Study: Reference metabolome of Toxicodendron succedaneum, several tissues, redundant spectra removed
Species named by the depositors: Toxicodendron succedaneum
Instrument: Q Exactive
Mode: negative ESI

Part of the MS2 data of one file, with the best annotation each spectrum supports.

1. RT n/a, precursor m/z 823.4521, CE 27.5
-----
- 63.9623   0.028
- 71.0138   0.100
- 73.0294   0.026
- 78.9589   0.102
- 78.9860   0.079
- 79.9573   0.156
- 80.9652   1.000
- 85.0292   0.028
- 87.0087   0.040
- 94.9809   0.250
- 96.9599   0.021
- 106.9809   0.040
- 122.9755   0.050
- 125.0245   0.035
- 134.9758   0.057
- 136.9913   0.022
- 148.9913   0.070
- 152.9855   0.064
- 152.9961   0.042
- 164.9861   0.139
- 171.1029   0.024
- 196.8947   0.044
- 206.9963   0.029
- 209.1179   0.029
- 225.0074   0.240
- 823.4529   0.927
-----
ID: Unknown.

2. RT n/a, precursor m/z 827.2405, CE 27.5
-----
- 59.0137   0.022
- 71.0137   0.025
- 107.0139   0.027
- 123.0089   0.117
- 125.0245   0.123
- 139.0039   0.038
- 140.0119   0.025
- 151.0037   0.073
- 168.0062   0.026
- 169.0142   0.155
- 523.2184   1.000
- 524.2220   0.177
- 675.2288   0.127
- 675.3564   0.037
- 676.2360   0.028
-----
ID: No confident match or formula.

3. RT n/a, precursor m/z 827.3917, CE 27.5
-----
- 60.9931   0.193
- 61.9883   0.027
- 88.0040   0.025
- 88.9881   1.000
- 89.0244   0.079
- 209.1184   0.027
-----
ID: Unassigned.

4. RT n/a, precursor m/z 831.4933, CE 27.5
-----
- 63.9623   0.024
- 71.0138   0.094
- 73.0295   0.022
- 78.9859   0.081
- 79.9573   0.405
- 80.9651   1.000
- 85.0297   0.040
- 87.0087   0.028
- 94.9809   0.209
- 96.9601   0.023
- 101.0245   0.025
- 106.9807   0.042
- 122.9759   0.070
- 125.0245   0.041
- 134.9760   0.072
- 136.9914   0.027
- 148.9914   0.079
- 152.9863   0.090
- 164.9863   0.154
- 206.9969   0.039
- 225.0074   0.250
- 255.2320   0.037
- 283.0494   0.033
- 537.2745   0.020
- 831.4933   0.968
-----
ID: Not annotated.

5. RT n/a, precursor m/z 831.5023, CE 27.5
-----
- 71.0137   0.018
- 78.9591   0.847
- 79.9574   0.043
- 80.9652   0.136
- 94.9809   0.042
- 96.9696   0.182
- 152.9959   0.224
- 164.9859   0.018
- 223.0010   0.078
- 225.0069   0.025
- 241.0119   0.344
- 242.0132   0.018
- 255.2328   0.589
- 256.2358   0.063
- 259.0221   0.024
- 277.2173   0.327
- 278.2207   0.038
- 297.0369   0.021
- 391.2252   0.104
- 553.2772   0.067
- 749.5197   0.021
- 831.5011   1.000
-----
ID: [M-H]- of PI 16:0_18:3, C43H77O13P (rule-based lipid annotation).
Peaks:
- 78.9591: O3P-
- 96.9696: H2O4P-
- 152.9959: C3H6O5P-
- 223.0010: C6H8O7P-
- 241.0119: C6H10O8P-
- 255.2328: C16H31O2-
- 277.2173: C18H29O2-
- 391.2252: C19H36O6P-
- 831.5011: precursor

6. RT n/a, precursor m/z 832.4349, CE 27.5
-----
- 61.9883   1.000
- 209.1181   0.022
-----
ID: No annotation.

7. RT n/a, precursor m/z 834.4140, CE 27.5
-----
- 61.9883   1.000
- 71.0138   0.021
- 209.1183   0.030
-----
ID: Unassigned.

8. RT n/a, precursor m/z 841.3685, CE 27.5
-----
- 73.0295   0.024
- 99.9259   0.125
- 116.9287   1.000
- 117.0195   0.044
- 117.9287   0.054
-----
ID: Not annotated.

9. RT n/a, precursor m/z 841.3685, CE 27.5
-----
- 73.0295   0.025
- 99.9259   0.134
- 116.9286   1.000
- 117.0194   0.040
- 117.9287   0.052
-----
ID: Unknown.

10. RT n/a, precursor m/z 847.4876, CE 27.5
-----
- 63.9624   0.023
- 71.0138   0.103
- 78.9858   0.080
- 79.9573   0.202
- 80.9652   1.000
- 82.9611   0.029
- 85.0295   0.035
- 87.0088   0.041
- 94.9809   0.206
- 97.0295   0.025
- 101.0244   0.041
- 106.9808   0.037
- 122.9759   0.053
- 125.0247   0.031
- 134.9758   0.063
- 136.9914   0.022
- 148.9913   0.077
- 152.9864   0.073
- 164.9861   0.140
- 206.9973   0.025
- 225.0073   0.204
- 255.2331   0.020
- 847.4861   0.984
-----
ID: Unknown.

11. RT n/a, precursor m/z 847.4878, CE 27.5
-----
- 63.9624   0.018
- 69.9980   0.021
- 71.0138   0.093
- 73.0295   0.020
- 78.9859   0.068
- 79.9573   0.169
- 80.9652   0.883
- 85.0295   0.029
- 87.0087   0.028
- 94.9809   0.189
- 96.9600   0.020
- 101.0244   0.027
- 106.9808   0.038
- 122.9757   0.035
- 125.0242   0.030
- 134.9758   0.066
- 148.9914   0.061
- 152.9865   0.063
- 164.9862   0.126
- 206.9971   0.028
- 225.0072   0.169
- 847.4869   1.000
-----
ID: No annotation.

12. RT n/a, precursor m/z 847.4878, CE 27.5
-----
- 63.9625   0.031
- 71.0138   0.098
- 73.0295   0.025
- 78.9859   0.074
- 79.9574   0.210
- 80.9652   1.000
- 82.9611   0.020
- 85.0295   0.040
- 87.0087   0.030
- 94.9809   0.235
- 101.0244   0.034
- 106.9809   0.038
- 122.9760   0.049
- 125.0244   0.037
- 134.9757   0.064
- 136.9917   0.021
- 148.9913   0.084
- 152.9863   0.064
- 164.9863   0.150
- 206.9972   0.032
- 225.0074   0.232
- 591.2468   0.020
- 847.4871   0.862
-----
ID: Unknown.

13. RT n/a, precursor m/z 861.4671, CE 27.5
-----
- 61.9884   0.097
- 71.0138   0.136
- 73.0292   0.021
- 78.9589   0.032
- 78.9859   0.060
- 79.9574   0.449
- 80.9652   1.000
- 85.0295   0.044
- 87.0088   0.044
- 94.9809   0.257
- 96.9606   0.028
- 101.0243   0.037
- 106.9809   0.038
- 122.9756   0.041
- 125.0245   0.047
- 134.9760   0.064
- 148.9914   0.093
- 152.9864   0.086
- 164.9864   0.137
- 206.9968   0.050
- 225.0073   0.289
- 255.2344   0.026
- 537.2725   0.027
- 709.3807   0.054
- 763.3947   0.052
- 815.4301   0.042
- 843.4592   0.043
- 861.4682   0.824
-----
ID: Not annotated.

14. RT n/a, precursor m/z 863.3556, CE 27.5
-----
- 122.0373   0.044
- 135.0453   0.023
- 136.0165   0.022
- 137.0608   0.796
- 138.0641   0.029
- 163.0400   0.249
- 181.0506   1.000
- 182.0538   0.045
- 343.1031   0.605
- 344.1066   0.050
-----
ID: Unassigned.

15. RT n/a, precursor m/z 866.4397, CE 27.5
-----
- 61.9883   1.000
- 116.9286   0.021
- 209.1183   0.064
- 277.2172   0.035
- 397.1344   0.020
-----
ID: No annotation.

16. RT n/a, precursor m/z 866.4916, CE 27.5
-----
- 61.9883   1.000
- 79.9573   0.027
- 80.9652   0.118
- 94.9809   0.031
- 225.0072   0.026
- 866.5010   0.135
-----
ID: No annotation.

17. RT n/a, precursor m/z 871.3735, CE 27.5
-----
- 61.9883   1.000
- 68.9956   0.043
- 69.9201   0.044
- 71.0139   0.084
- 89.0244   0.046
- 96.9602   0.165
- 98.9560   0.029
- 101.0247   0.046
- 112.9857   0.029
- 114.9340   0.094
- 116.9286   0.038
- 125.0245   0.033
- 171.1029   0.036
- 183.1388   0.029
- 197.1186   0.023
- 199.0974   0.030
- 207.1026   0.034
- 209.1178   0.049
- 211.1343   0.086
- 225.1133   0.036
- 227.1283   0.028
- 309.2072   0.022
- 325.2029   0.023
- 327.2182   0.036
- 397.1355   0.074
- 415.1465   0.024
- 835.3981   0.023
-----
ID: Unknown.

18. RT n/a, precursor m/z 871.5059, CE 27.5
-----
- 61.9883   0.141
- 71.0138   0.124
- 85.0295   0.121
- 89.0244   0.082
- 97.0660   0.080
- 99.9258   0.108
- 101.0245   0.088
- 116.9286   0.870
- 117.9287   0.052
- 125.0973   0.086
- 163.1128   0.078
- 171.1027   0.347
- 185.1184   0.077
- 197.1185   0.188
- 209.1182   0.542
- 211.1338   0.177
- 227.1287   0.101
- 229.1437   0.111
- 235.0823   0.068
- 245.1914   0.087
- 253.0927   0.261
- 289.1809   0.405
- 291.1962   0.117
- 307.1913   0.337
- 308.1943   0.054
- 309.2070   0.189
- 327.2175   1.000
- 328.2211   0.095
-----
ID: Ion formula C45H75O16-; adduct and structure open.
Peaks:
- 71.0138: C3H3O2-
- 85.0295: C4H5O2-
- 89.0244: C3H5O3-
- 97.0660: C6H9O-
- 101.0245: C4H5O3-
- 125.0973: C8H13O-
- 163.1128: C11H15O-
- 171.1027: C9H15O3-
- 185.1184: C10H17O3-
- 197.1185: C11H17O3-
- 209.1182: C12H17O3-
- 211.1338: C12H19O3-
- 227.1287: C12H19O4-
- 235.0823: C9H15O7-
- 245.1914: C17H25O-
- 253.0927: C9H17O8-
- 289.1809: C18H25O3-
- 291.1962: C18H27O3-
- 307.1913: C18H27O4-
- 309.2070: C18H29O4-
- 327.2175: C18H31O5-

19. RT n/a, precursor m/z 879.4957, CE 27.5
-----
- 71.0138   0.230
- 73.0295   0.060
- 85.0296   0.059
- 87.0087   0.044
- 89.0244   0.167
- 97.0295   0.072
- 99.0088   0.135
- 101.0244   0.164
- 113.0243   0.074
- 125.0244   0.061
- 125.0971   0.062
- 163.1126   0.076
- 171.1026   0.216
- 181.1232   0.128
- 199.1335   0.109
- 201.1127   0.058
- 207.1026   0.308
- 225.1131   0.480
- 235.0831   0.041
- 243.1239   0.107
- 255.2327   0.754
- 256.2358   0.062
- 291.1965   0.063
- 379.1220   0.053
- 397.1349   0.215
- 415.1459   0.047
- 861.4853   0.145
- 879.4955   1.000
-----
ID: C43H75O18-; most likely C43H76O18 as [M-H]-. No structure assigned.
Peaks:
- 71.0138: C3H3O2-
- 73.0295: C3H5O2-
- 85.0296: C4H5O2-
- 87.0087: C3H3O3-
- 89.0244: C3H5O3-
- 97.0295: C5H5O2-
- 99.0088: C4H3O3-
- 101.0244: C4H5O3-
- 113.0243: C5H5O3-
- 125.0244: C6H5O3-
- 125.0971: C8H13O-
- 163.1126: C11H15O-
- 171.1026: C9H15O3-
- 181.1232: C11H17O2-
- 199.1335: C11H19O3-
- 201.1127: C10H17O4-
- 207.1026: C12H15O3-
- 225.1131: C12H17O4-
- 235.0831: C9H15O7-
- 243.1239: C12H19O5-
- 255.2327: C16H31O2-
- 291.1965: C18H27O3-
- 397.1349: C15H25O12-
- 415.1459: C15H27O13-
- 861.4853: C43H73O17- loss of H2O
- 879.4955: precursor

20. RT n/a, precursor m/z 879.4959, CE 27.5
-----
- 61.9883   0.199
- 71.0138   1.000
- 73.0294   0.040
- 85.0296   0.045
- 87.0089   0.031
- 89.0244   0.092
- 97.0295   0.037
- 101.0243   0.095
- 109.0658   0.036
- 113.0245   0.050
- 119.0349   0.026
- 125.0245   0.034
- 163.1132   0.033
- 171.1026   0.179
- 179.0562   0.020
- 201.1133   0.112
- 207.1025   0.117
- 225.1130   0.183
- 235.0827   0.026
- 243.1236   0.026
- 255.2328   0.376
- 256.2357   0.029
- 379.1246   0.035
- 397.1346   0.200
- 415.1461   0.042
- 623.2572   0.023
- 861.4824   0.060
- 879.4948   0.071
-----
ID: Ion formula C43H75O18-; adduct and structure open.
Peaks:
- 71.0138: C3H3O2-
- 73.0294: C3H5O2-
- 85.0296: C4H5O2-
- 89.0244: C3H5O3-
- 101.0243: C4H5O3-
- 113.0245: C5H5O3-
- 171.1026: C9H15O3-
- 201.1133: C10H17O4-
- 207.1025: C12H15O3-
- 225.1130: C12H17O4-
- 255.2328: C16H31O2-
- 397.1346: C15H25O12-
- 415.1461: C15H27O13-
- 879.4948: precursor

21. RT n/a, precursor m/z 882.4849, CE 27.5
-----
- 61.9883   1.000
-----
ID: No confident match or formula.

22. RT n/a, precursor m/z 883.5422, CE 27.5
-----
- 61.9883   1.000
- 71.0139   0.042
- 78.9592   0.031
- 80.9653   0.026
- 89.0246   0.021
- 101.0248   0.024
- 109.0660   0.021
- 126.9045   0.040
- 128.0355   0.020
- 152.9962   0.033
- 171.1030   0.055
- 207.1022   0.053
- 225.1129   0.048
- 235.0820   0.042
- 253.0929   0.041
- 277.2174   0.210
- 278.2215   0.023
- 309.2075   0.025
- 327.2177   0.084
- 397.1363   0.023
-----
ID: Not annotated.
